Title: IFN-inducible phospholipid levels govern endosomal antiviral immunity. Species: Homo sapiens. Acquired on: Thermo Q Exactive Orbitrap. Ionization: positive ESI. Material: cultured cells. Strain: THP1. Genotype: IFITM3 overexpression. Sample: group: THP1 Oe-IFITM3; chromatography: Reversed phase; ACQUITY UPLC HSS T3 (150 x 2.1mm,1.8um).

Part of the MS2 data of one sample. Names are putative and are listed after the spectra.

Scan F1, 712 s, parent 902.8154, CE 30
strong (>30%): 604.5377 603.5343 [C39H71O4+] 95.0861 [C7H11+] 81.0706 [C6H9+]
medium (5-30%): 265.2523 121.1014 [C9H13+] 109.1016 [C8H13+] 97.1017 [C7H13+] 83.0862 [C6H11+] 69.0707 [C5H9+]
Scan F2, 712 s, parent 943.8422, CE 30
strong (>30%): 88.1127 [C5H14N+]
medium (5-30%): 555.9661 435.9109 194.1519 102.1282 [C6H16N+] 95.0861 [C7H11+] 92.0801 92.0744 88.0763 [C4H10NO+] 83.0865 [C6H11+]
Scan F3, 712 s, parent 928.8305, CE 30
strong (>30%): 629.5495 603.5340 121.1014 [C9H13+] 109.1015 [C8H13+] 97.1017 [C7H13+] 95.0861 [C7H11+] 83.0862 [C6H11+] 81.0706 [C6H9+] 69.0707 [C5H9+] 67.0551 [C5H7+]
Scan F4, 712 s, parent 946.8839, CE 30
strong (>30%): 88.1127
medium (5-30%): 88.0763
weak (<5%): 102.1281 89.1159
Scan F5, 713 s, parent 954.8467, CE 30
strong (>30%): 655.5668 [C43H75O4+] 135.1171 [C10H15+] 109.1018 [C8H13+] 97.1017 [C7H13+] 95.0860 [C7H11+] 92.0776 83.0861 [C6H11+] 81.0706 [C6H9+] 69.0707 [C5H9+] 67.0551 [C5H7+]
Scan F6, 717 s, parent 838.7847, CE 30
strong (>30%): 565.5203 [C36H69O4+] 551.5052 [C35H67O4+] 537.4899 [C34H65O4+] 109.1016 [C8H13+] 97.1016 [C7H13+] 95.0861 [C7H11+] 85.1018 [C6H13+] 83.0862 [C6H11+] 81.0707 [C6H9+] 71.0864 [C5H11+]
Scan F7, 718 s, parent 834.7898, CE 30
strong (>30%): 85.1018 [C6H13+] 83.0862 [C6H11+] 71.0863 [C5H11+] 69.0707 [C5H9+]
medium (5-30%): 563.5405 [C37H71O3+] 535.5073 111.1172 [C8H15+] 97.1017 [C7H13+] 95.0861 [C7H11+] 81.0705 [C6H9+]
Scan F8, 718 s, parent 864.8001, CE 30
strong (>30%): 577.5181 565.5182 109.1013 [C8H13+] 97.1017 [C7H13+] 95.0860 [C7H11+] 85.1018 [C6H13+] 83.0862 [C6H11+] 81.0706 [C6H9+] 71.0863 [C5H11+] 69.0706 [C5H9+]
Scan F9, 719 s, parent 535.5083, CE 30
strong (>30%): 85.1019 [C6H13+] 71.0863 [C5H11+] 57.0708 [C4H9+] 57.0344 [C3H5O+]
medium (5-30%): 102.1280 99.1172 [C7H15+] 97.1012 [C7H13+] 95.0860 [C7H11+] 83.0862 [C6H11+] 69.0706 [C5H9+]
Scan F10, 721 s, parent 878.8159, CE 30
strong (>30%): 605.5503 [C39H73O4+] 579.5337 577.5186 109.1015 [C8H13+] 97.1017 [C7H13+] 95.0860 [C7H11+] 85.1018 [C6H13+] 83.0862 [C6H11+] 81.0706 [C6H9+] 71.0863 [C5H11+]
Scan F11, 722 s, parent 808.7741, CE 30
strong (>30%): 85.1019 [C6H13+] 71.0864 [C5H11+] 57.0708 [C4H9+] 57.0345 [C3H5O+]
medium (5-30%): 537.5209 184.0734 [C9H12O4+•] 97.1015 [C7H13+] 95.0862 [C7H11+] 92.0789 83.0862 [C6H11+]
Scan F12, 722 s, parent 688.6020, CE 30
strong (>30%): 369.3517 [C27H45+] 161.1322 [C12H17+] 147.1168 [C11H15+] 109.1014 [C8H13+] 92.0773
medium (5-30%): 370.3545 175.1484 [C13H19+] 135.1168 [C10H15+] 133.1016 [C10H13+] 95.0860 [C7H11+]
Scan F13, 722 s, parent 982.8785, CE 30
strong (>30%): 135.1167 [C10H15+] 121.1013 [C9H13+] 109.1016 [C8H13+] 97.1021 [C7H13+] 95.0861 [C7H11+] 93.0706 [C7H9+] 83.0862 [C6H11+] 81.0705 [C6H9+] 79.0548 [C6H7+] 69.0707 [C5H9+]
Scan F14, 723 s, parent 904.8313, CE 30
strong (>30%): 606.5534 605.5497 603.5354 [C39H71O4+] 109.1017 [C8H13+] 97.1017 [C7H13+] 95.0861 [C7H11+] 83.0862 [C6H11+] 81.0706 [C6H9+] 69.0707 [C5H9+]
medium (5-30%): 71.0863 [C5H11+]
Scan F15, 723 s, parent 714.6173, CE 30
strong (>30%): 370.3555 369.3525 [C27H45+] 161.1325 [C12H17+] 147.1167 [C11H15+] 109.1016 [C8H13+] 95.0860 [C7H11+]
medium (5-30%): 203.1792 184.0737 175.1479 [C13H19+] 135.1165 [C10H15+]
Scan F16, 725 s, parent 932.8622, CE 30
strong (>30%): 633.5807 631.5684 [C41H75O4+] 603.5355 [C39H71O4+] 109.1015 [C8H13+] 97.1017 [C7H13+] 95.0861 [C7H11+] 88.1126 83.0862 [C6H11+] 81.0706 [C6H9+] 69.0707 [C5H9+]
Scan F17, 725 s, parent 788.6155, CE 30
strong (>30%): 184.0733 [C5H15NO4P+]
medium (5-30%): 185.0766
weak (<5%): 605.5452 588.5133 86.0970 [C5H12N+]
Scan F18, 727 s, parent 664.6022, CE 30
strong (>30%): 370.3546 369.3514 [C27H45+] 161.1324 [C12H17+] 147.1168 [C11H15+]
medium (5-30%): 175.1480 [C13H19+] 149.1325 [C11H17+] 135.1169 [C10H15+] 109.1016 [C8H13+] 95.0861 [C7H11+] 81.0705 [C6H9+]
Scan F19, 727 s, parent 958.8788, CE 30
strong (>30%): 660.6021 659.5975 [C43H79O4+] 603.5355 [C39H71O4+] 121.1015 [C9H13+] 109.1016 [C8H13+] 97.1018 [C7H13+] 95.0861 [C7H11+] 83.0862 [C6H11+] 81.0706 [C6H9+] 69.0707 [C5H9+]
Scan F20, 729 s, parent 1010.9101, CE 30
strong (>30%): 713.6371 [C46H83NO4+•] 711.6319 [C47H83O4+] 209.7634 121.1013 [C9H13+] 109.1013 [C8H13+] 97.1021 [C7H13+] 95.0861 [C7H11+] 92.0774 83.0862 [C6H11+] 81.0706 [C6H9+]

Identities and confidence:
F1 (902.8154): Level 3: TG 54:3 | C57H104O6 | [M+NH4]+. Sum composition; the individual chains are not resolved.
F2 (943.8422): The ion is C59H111N2O6+. Another ion of the same compound would help confirm this. Estimated probability 0.97.
F3 (928.8305): Level 3: TG 56:4 | C59H106O6 | [M+NH4]+.
F4 (946.8839): The ion is C60H116NO6+. Likely class: Glycerolipids. Estimated probability 0.92.
F5 (954.8467): Level 3: TG 58:5 | C61H108O6 | [M+NH4]+.
F6 (838.7847): The ion is C52H104NO6+. Likely class: Glycerolipids.
F7 (834.7898): Likely formula C53H100O5 ([M+NH4]+, ion C53H104NO5+). Likely class: Glycerolipids.
F8 (864.8001): The ion is C54H106NO6+. Estimated probability 0.98.
F9 (535.5083): Formula only (level 4): ion C35H67O3+; adduct uncertain. May be an in-source fragment of F7.
F10 (878.8159): triacylglycerol; TG 52:1; C55H104O6; [M+NH4]+.
F11 (808.7741): Likely formula C51H98O5 ([M+NH4]+, ion C51H102NO5+).
F12 (688.6020): cholesteryl ester; CE 20:5; C47H74O2; [M+NH4]+. Double-bond position and branching are not determined.
F13 (982.8785): Likely formula C63H112O6 ([M+NH4]+, ion C63H116NO6+). Likely class: Glycerolipids. Estimated probability 1.00.
F14 (904.8313): Lipid: TG 54:2 (C57H106O6, [M+NH4]+).
F15 (714.6173): Lipid: CE 22:6 (C49H76O2, [M+NH4]+).
F16 (932.8622): The ion is C59H114NO6+. Likely class: Glycerolipids. Estimated probability 1.00.
F17 (788.6155): [M+H]+ of PC 36:1, C44H86NO8P (rule-based lipid annotation). Only the total of carbons and double bonds is known.
F18 (664.6022): Level 3: CE 18:3 | C45H74O2 | [M+NH4]+.
F19 (958.8788): triacylglycerol; TG 58:3; C61H112O6; [M+NH4]+.
F20 (1010.9101): The ion is C65H120NO6+. Likely class: Glycerolipids. Estimated probability 1.00.
